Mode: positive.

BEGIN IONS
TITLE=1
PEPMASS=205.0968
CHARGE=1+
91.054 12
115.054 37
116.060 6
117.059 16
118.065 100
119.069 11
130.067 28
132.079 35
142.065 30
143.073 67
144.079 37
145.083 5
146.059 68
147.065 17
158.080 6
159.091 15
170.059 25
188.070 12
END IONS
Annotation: Neutral formula C11H12N2O2 ([M+H]+); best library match Tryptophan, SMILES c1ccc2[nH]cc(CC(N)C(=O)O)c2c1. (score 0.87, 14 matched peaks). tR 0.9 min.
Peak formulas, by exact mass: 91.054 = C7H7+ (C4H6N2O2 lost); 115.054 = C9H7+ (C2H6N2O2 lost); 118.065 = C8H8N+ (*c1c[nH]c2ccccc12); 130.067 = C9H8N+ indolylmethyl (quinolinium); 132.079 = C9H10N+ (*Cc1c[nH]c2ccccc12); 142.065 = C10H8N+ (CH5NO2 lost); 144.079 = C10H10N+ (CH3NO2 lost); 146.059 = C9H8NO+ (C2H5NO lost); 159.091 = C10H11N2+ tryptophan immonium; 170.059 = C11H8NO+ (H2O + NH3 lost); 188.070 = C11H10NO2+ (NH3 lost)

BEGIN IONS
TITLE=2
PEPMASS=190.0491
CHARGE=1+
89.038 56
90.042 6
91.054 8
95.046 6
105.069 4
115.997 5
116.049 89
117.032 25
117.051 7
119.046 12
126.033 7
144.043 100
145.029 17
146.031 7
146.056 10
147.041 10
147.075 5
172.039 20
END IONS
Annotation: Likely formula C10H7NO3 ([M+H]+, ion C10H8NO3+). tR 3.2 min.
Peak formulas, by exact mass: 89.038 = C7H5+ (C3H3NO3 lost); 91.054 = C7H7+ (C3HNO3 lost); 116.049 = C8H6N+ (C2H2O3 lost); 117.032 = C8H5O+ (C2H3NO2 lost); 144.043 = C9H6NO+ (CH2O2 lost); 145.029 = C9H5O2+ (CH3NO lost); 172.039 = C10H6NO2+ (H2O lost)

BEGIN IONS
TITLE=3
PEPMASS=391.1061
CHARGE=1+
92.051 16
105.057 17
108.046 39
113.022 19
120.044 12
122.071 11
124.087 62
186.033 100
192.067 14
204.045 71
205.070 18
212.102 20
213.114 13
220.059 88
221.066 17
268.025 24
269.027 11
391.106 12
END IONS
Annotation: Likely formula C17H18N4O5S ([M+H]+, ion C17H19N4O5S+). tR 3.3 min.
Peak formulas, by exact mass: 108.046 = C6H6NO+; 113.022 = C5H5O3+; 120.044 = C7H6NO+; 122.071 = C6H8N3+; 124.087 = C6H10N3+; 212.102 = C9H14N3O3+ (C8H5NO2S lost); 220.059 = C11H10NO4+ (C6H9N3OS lost); 221.066 = C9H9N4O3+ (C8H10O2S lost); 391.106 = precursor

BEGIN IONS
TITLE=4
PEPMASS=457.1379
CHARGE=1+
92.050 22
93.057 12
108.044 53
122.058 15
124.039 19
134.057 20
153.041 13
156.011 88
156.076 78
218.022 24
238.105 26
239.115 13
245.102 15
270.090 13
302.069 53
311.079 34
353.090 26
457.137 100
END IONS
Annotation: Likely formula C18H24N4O8S ([M+H]+, ion C18H25N4O8S+). tR 3.6 min.
Peak formulas, by exact mass: 92.050 = C6H6N+; 108.044 = C6H6NO+; 124.039 = C6H6NO2+; 153.041 = C5H5N4O2+; 156.011 = C6H6NO2S+; 156.076 = C6H10N3O2+; 457.137 = precursor
Ranked candidates for C18H24N4O8S [M+H]+: 22% COc1cc(NS(=O)(=O)c2ccc(NC3OC(C)C(O)C(O)C3O)cc2)nc(OC)n1 (in silico); 78% not listed

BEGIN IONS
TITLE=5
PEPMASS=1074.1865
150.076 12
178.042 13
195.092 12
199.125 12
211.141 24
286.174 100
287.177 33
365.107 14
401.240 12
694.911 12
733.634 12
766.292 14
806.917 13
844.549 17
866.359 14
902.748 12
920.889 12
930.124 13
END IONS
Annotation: No confident match or formula. tR 3.8 min.

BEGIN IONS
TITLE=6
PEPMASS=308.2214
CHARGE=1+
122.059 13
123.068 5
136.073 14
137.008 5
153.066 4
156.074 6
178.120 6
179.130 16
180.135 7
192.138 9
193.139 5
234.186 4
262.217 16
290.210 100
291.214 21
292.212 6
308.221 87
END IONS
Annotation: Likely formula C18H29NO3 ([M+H]+, ion C18H30NO3+). tR 4.3 min.
Peak formulas, by exact mass: 122.059 = C7H8NO+ (C11H22O2 lost); 192.138 = C12H18NO+ (C6H12O2 lost); 234.186 = C15H24NO+ (C3H6O2 lost); 262.217 = C17H28NO+ (CH2O2 lost); 290.210 = C18H28NO2+ (H2O lost); 308.221 = precursor
Ranked candidates for C18H29NO3 [M+H]+: 7% 1-hydroxy-12-(5-hydroxy-6-methylpyridin-2-yl)dodecan-6-one, Cc1nc(CCCCCCC(=O)CCCCCO)ccc1O; 6% CCCCCc1nc(CCCCCCCC(=O)O)ccc1O (in silico); 87% not listed

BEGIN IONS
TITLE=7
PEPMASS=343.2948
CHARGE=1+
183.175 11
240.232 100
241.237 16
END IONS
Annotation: Formula C19H38N2O3, ion [M+H]+. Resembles Lauramidopropyl betaine (CCCCCCCCCCCC(=O)NCCC[N+](C)(C)CC(=O)[O-]) but not peak for peak; possibly an isomer. Chain, branch and double-bond positions are not determined. tR 5.2 min.
Peak formulas, by exact mass: 183.175 = C12H23O+ (C7H16N2O2 lost); 240.232 = C15H30NO+ (C4H9NO2 lost)

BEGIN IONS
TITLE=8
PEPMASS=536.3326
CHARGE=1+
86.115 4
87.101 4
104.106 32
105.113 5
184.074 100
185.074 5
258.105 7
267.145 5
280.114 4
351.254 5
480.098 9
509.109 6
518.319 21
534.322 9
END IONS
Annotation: Likely formula C26H50NO8P ([M+H]+, ion C26H51NO8P+). tR 5.4 min.
Peak formulas, by exact mass: 104.106 = C5H14NO+; 351.254 = C21H35O4+ (C5H16NO4P lost); 518.319 = C26H49NO7P+ (H2O lost)

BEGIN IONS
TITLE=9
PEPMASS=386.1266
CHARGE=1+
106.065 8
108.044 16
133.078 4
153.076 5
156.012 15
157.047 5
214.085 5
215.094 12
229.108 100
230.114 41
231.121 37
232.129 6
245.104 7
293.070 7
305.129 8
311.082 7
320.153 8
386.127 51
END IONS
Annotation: Likely formula C18H19N5O3S ([M+H]+, ion C18H20N5O3S+). tR 5.4 min.
Peak formulas, by exact mass: 106.065 = C7H8N+; 108.044 = C6H6NO+; 133.078 = C5H13N2S+; 153.076 = C6H9N4O+; 156.012 = C6H6NO2S+; 229.108 = C12H13N4O+ (C6H7NO2S lost); 245.104 = C12H13N4O2+ (C6H7NOS lost); 311.082 = C17H15N2O2S+ (CH5N3O lost); 320.153 = C18H18N5O+ (H2O2S lost); 386.127 = precursor
Ranked candidates for C18H19N5O3S [M+H]+: 11% Nc1ccc(S(=O)(=O)Nc2nc3ccccc3nc2N2CCOCC2)cc1; 89% not listed

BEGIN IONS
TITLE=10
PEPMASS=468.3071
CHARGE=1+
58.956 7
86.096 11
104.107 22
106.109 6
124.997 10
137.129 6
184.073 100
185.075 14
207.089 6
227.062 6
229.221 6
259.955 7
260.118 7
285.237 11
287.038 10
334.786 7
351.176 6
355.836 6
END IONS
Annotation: lysophosphatidylcholine; LPC 14:0; C22H46NO7P; [M+H]+. tR 5.9 min.
Peak formulas, by exact mass: 86.096 = C5H12N+; 104.107 = C5H14NO+; 184.073 = C5H15NO4P+

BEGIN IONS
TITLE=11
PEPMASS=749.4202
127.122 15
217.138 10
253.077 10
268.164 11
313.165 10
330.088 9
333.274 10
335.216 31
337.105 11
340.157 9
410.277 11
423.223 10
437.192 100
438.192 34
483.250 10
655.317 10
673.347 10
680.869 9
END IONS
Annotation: No confident match or formula. tR 6.1 min.

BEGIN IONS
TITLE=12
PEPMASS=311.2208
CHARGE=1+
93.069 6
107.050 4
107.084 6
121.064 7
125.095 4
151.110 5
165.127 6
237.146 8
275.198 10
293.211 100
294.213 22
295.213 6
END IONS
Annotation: Composition C18H31O4+; not identified further. tR 6.2 min.
Peak formulas, by exact mass: 93.069 = C7H9+; 107.050 = C7H7O+; 107.084 = C8H11+; 121.064 = C8H9O+ (C10H22O3 lost); 125.095 = C8H13O+ (C10H18O3 lost); 165.127 = C11H17O+ (C7H14O3 lost); 237.146 = C14H21O3+ (C4H10O lost); 275.198 = C18H27O2+ (2 H2O lost); 293.211 = C18H29O3+ (H2O lost)

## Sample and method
Source: Homo sapiens
MS platform: maXis
Run details: material: breast milk; extract: 80% ethanol; method: C18 RP-UHPLC, positive mode, maXis Impact
Title: Breast Milk metabolomics - Solvent Screen - take 2
